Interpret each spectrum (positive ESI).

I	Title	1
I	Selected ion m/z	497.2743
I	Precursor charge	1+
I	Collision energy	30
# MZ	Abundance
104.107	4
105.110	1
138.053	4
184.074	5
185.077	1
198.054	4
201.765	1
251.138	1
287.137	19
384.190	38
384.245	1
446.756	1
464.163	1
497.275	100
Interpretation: Likely formula C25H38N4O5 ([M+Na]+, ion C25H38N4NaO5+). Confidence 0.98. Retention 5.8 min.
Candidates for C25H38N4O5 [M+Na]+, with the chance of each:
CC(C)CC(NC(=O)C1CCCN1C(=O)C(Cc1ccccc1)NC(=O)C(N)C(C)C)C(=O)O (in silico) (9%)
CCC(C)C(NC(=O)C1CCCN1C(=O)C(Cc1ccccc1)NC(=O)C(N)C(C)C)C(=O)O (in silico) (6%)
none of these (85%)

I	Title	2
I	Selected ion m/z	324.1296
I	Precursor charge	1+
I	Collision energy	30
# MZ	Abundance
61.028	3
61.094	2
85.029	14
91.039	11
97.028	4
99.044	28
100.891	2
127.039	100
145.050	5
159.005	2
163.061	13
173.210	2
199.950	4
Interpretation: Likely formula C12H18O9 ([M+NH4]+, ion C12H22NO9+). Confidence 0.97. Retention 5.7 min.

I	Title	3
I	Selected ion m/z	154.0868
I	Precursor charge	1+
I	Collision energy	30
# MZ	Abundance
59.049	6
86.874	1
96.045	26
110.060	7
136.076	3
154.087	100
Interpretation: Ion formula C8H12NO2+; adduct and structure open. Confidence 1.00. Retention 5.7 min.

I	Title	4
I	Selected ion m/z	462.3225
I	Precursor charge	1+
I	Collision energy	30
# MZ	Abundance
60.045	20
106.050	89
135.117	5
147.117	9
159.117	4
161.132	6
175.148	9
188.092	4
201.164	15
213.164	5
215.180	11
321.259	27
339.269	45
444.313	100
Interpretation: Putatively Ser-CDCA (C27H45NO6, [M+H-H2O]+): CC(CCC(=O)NC(CO)C(=O)O)C1CCC2C3C(O)CC4CC(O)CCC4(C)C3CCC12C The spectrum does not separate it from Ser-HDCA (CC(CCC(=O)NC(CO)C(=O)O)C1CCC2C3CC(O)C4CC(O)CCC4(C)C3CCC12C). Retention 5.8 min.

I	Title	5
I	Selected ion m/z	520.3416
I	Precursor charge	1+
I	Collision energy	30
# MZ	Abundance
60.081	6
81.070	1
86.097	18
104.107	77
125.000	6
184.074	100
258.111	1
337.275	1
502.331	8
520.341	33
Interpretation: lysophosphatidylcholine; LPC 18:2; C26H50NO7P; [M+H]+. Retention 5.6 min.

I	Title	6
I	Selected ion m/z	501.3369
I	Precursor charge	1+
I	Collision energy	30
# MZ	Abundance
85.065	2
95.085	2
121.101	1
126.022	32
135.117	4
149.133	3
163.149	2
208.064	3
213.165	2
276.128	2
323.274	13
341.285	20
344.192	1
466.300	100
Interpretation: Taurolithocholic acid, CC(CCC(=O)NCCS(=O)(=O)O)C1CCC2C3CCC4CC(O)CCC4(C)C3CCC12C or a close isomer (C26H45NO5S, [M+NH4]+). Likely class: Steroids and steroid derivatives. Confidence 0.98. Retention 5.8 min.
Candidates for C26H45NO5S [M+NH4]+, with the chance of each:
Taurolithocholic acid, CC(CCC(=O)NCCS(=O)(=O)O)C1CCC2C3CCC4CC(O)CCC4(C)C3CCC12C (37%)
none of these (63%)

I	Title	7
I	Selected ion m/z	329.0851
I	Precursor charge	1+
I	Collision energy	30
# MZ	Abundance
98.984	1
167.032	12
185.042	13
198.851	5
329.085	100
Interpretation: Likely formula C12H18O9 ([M+Na]+, ion C12H18NaO9+). Confidence 0.97. Retention 5.8 min.

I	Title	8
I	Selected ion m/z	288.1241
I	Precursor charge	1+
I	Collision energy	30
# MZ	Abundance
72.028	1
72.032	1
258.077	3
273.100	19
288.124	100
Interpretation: Likely formula C16H17NO4 ([M+H]+, ion C16H18NO4+). Confidence 0.96. Retention 5.7 min.
Candidates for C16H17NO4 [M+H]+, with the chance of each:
7,8-dimethoxy-2,2-dimethyl-6H-pyrano[3,2-c]quinolin-5-one, COc1ccc2c3c(c(=O)[nH]c2c1OC)C=CC(C)(C)O3 (10%)
1,2,5,8-tetramethoxy-9H-carbazole, COc1ccc2c([nH]c3c(OC)ccc(OC)c32)c1OC (10%)
1,2,7,8-tetramethoxy-9H-carbazole, COc1ccc2c([nH]c3c(OC)c(OC)ccc32)c1OC (9%)
1,2,4,8-tetramethoxy-9H-carbazole, COc1cc(OC)c2c([nH]c3c(OC)cccc32)c1OC (6%)
none of these (65%)

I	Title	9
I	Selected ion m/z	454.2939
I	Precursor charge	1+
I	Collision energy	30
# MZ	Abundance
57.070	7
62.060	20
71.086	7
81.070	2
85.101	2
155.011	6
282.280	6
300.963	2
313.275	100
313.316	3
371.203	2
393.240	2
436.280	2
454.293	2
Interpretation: Fragments are those of a lysophosphatidylethanolamine. Mass fits LPE 16:0, C21H44NO7P, as [M+H]+. Retention 5.9 min.

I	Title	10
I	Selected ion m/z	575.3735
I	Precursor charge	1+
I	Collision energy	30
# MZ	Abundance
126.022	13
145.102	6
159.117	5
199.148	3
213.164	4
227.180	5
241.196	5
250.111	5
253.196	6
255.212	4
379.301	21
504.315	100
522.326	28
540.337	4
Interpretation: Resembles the [M+NH4]+ spectrum of trihydroxycholestanoic acid (CC(CCCC(C)C1CCC2C3C(O)CC4CC(O)CCC4(C)C3CC(O)C12C)C(=O)O, m/z 468.3684); the precursor differs by +C2H5NO2S. That gives C29H51NO7S ([M+NH4]+). Likely change: taurine added as an amide. The link is tentative. Retention 5.6 min.

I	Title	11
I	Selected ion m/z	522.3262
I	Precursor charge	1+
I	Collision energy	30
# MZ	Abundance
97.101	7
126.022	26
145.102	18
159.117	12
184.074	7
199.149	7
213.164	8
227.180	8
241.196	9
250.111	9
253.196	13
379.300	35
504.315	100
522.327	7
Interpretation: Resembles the [M+H-2H2O]+ spectrum of Taurocholic acid (CC(CCC(=O)NCCS(=O)(=O)O)C1CCC2C3C(O)CC4CC(O)CCC4(C)C3CC(O)C12C, m/z 480.2778); the precursor differs by +C3H6. Ion formula C29H48NO5S+. The link is tentative. May be an in-source fragment of scan 10. Retention 5.7 min.

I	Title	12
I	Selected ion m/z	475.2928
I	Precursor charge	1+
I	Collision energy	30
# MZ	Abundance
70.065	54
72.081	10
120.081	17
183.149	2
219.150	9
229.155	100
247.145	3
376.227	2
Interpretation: Ion formula C25H39N4O5+; adduct and structure open. Likely class: Polypeptides. Confidence 1.00. Retention 5.8 min.

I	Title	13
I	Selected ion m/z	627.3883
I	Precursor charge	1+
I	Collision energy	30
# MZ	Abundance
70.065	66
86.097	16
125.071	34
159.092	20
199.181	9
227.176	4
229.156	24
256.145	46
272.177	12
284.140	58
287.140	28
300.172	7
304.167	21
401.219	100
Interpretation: Likely formula C33H50N6O6 ([M+H]+, ion C33H51N6O6+). Likely class: Polypeptides. Confidence 0.98. Retention 5.8 min.
Candidates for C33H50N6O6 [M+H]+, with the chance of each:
CCC(C)C(N)C(=O)NC(C(=O)N1CCCC1C(=O)NC(Cc1c[nH]c2ccccc12)C(=O)NC(C(=O)O)C(C)C)C(C)CC (in silico) (8%)
CCC(C)C(NC(=O)C(N)CC(C)C)C(=O)N1CCCC1C(=O)NC(Cc1c[nH]c2ccccc12)C(=O)NC(C(=O)O)C(C)C (in silico) (7%)
none of these (85%)

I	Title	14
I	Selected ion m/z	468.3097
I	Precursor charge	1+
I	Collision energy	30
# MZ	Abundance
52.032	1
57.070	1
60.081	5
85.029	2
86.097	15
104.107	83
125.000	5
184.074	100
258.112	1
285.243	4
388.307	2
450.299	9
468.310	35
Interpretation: [M+H]+ of LPC 14:0, C22H46NO7P (rule-based lipid annotation). Retention 5.7 min.

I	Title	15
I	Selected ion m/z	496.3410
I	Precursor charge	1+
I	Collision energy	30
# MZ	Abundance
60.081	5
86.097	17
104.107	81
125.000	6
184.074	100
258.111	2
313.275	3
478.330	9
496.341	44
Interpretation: LPC 16:0, C24H50NO7P, [M+H]+; lysophosphatidylcholine by its class-specific fragments. Retention 5.6 min.

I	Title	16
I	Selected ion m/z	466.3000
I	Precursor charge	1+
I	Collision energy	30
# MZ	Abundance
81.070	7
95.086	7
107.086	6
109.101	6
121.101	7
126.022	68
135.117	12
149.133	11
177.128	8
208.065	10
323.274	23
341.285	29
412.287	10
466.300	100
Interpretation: Ion formula C26H44NO4S+; adduct and structure open. Likely class: Steroids and steroid derivatives. Confidence 1.00. Retention 5.8 min.

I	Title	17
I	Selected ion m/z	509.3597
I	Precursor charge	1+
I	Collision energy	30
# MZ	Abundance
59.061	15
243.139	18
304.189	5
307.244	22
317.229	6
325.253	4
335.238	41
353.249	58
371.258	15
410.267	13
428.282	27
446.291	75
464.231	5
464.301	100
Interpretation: Likely formula C28H45NO6 ([M+NH4]+, ion C28H49N2O6+). Confidence 0.92. Retention 5.7 min.
Candidates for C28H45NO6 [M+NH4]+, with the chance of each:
CC(CCC(=O)NCCCC(=O)O)C1CCC2C3C(O)CC4CC(O)CCC4(C)C3CC(=O)C12C (in silico) (19%)
none of these (81%)

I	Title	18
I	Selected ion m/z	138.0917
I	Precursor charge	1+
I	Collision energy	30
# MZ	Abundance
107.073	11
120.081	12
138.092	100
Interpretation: Likely formula C8H11NO ([M+H]+, ion C8H12NO+). Likely class: Pyridines and derivatives. Confidence 0.98. Retention 5.6 min.
Candidates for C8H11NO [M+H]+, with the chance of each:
2-(6-methyl-3-pyridinyl)ethanol, Cc1ccc(CCO)cn1 (11%)
none of these (89%)

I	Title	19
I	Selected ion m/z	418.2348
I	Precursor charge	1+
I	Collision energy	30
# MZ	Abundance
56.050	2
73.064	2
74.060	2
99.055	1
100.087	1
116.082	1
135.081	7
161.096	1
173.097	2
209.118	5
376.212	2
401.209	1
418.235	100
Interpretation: Best ion formula, uncertain: C22H32N3O5+. Confidence 0.76. Retention 5.7 min.

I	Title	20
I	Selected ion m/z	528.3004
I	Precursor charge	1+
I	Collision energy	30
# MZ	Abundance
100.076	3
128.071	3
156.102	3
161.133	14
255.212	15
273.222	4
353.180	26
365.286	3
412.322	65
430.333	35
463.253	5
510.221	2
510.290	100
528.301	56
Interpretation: Likely formula C27H45NO7S ([M+H]+, ion C27H46NO7S+). Likely class: Steroids and steroid derivatives. Confidence 0.97. Retention 5.8 min.

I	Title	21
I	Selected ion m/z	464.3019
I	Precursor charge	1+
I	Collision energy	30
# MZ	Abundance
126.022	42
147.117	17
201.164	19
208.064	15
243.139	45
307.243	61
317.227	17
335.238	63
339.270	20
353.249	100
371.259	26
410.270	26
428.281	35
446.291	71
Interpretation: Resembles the [M+H]+ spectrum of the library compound (CC(CCC(=O)OCCN)C1CCC2C3C(O)CC4CC(O)CCC4(C)C3CC(=O)C12C, m/z 450.3214); the precursor differs by +O -H2. That gives C26H41NO6 ([M+H]+). Probably CH2 oxidized to a carbonyl; the site is not known. The formula is firmer than the structure. May be an in-source fragment of scan 17. Retention 5.7 min.

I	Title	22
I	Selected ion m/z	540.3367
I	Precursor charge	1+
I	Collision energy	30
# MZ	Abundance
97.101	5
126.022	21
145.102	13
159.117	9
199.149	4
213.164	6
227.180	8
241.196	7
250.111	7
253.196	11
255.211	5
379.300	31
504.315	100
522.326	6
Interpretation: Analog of Tauro-Obeticholic acid (CCC1C(O)C2C3CCC(C(C)CCC(=O)NCCS(=O)(=O)O)C3(C)CCC2C2(C)CCC(O)CC12); mass difference +12.0000, +C. Ion C29H50NO6S+, neutral C29H49NO6S. The formula is firmer than the structure. Retention 5.6 min.

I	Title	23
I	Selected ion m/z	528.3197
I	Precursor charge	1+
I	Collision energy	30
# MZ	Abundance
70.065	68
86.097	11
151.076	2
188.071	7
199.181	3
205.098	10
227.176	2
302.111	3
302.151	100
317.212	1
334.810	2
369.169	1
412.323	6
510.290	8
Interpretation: Likely formula C28H41N5O5 ([M+H]+, ion C28H42N5O5+). Confidence 0.99. Retention 5.9 min.
Candidates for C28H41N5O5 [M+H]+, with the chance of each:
CCC(C)C(NC(=O)C(N)CC(C)C)C(=O)N1CCCC1C(=O)NC(Cc1c[nH]c2ccccc12)C(=O)O (in silico) (7%)
CCC(C)C(N)C(=O)NC(C(=O)N1CCCC1C(=O)NC(Cc1c[nH]c2ccccc12)C(=O)O)C(C)CC (in silico) (4%)
none of these (89%)

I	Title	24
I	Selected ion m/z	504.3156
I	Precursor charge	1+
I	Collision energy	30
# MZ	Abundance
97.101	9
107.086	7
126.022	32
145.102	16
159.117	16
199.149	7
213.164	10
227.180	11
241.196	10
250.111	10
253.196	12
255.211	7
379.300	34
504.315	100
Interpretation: Ion formula C29H46NO4S+; adduct and structure open. This ion alone may not settle the call. Confidence 0.94. Retention 5.7 min.

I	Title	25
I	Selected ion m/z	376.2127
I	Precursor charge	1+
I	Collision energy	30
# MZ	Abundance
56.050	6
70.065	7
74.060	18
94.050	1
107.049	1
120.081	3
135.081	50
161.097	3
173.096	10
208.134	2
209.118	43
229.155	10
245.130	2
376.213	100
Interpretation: Ion formula C21H30NO5+; adduct and structure open. Likely class: Benzene and substituted derivatives. Confidence 1.00. Retention 5.9 min.

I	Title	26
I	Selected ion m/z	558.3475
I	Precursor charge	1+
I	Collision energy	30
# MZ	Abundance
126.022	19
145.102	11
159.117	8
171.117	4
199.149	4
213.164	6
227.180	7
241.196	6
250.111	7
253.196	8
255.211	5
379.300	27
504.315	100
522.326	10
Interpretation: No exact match. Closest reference: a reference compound, CC(CCCNCCS(=O)(=O)O)C1CCC2C3C(O)CC4CC(O)CCC4(C)C3CC(O)C12C ([M+H]+ 502.3197), shifted by +56.0262 (+C3H4O). That gives C29H51NO7S ([M+H]+). The formula is firmer than the structure. Retention 5.7 min.

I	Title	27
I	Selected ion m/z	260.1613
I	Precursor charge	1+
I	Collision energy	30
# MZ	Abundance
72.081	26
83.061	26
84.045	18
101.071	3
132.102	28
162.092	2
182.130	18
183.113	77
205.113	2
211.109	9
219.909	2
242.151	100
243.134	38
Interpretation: Likely formula C11H21N3O4 ([M+H]+, ion C11H22N3O4+). Likely class: Carboxylic acids and derivatives. Confidence 0.99. Retention 5.9 min.
Candidates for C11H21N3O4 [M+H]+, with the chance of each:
COC(=O)C(NC(=O)C(N)CCC(N)=O)C(C)C (in silico) (12%)
none of these (88%)

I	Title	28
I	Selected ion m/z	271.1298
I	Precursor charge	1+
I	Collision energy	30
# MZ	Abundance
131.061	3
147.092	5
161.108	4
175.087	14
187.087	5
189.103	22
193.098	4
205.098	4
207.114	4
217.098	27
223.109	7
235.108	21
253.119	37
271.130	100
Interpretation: Likely formula C12H18N2O5 ([M+H]+, ion C12H19N2O5+). Likely class: Diazines. Confidence 0.99. Retention 5.8 min.
Candidates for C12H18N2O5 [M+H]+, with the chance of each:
OCC(O)C=Cc1cnc(CC(O)C(O)CO)cn1 (27%)
none of these (73%)

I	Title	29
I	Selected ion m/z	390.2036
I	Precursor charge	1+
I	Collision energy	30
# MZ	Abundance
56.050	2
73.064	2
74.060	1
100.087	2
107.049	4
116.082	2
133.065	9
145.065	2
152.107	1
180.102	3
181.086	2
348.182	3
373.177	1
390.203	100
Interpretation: Likely formula C20H27N3O5 ([M+H]+, ion C20H28N3O5+). Confidence 0.99. Retention 5.8 min.

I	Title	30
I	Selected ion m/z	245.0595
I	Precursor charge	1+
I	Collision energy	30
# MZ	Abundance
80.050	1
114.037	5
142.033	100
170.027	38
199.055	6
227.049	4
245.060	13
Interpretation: Likely formula C9H12N2O4S ([M+H]+, ion C9H13N2O4S+). Likely class: Carboxylic acids and derivatives. Confidence 0.98. Retention 5.8 min.
Candidates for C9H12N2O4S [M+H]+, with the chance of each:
O=C(O)CNC(=O)C1CSC2CCC(=O)N21 (in silico) (13%)
Cc1sc(=O)n(CC(=O)NCC(=O)O)c1C (6%)
none of these (81%)

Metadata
Species: Homo sapiens
Instrument: Thermo Q Exactive Plus Orbitrap
Material: jejunum lumen supernatant
Time: time point 9
Method: HILIC, positive mode
Run details: factor: Time point 9
Dataset: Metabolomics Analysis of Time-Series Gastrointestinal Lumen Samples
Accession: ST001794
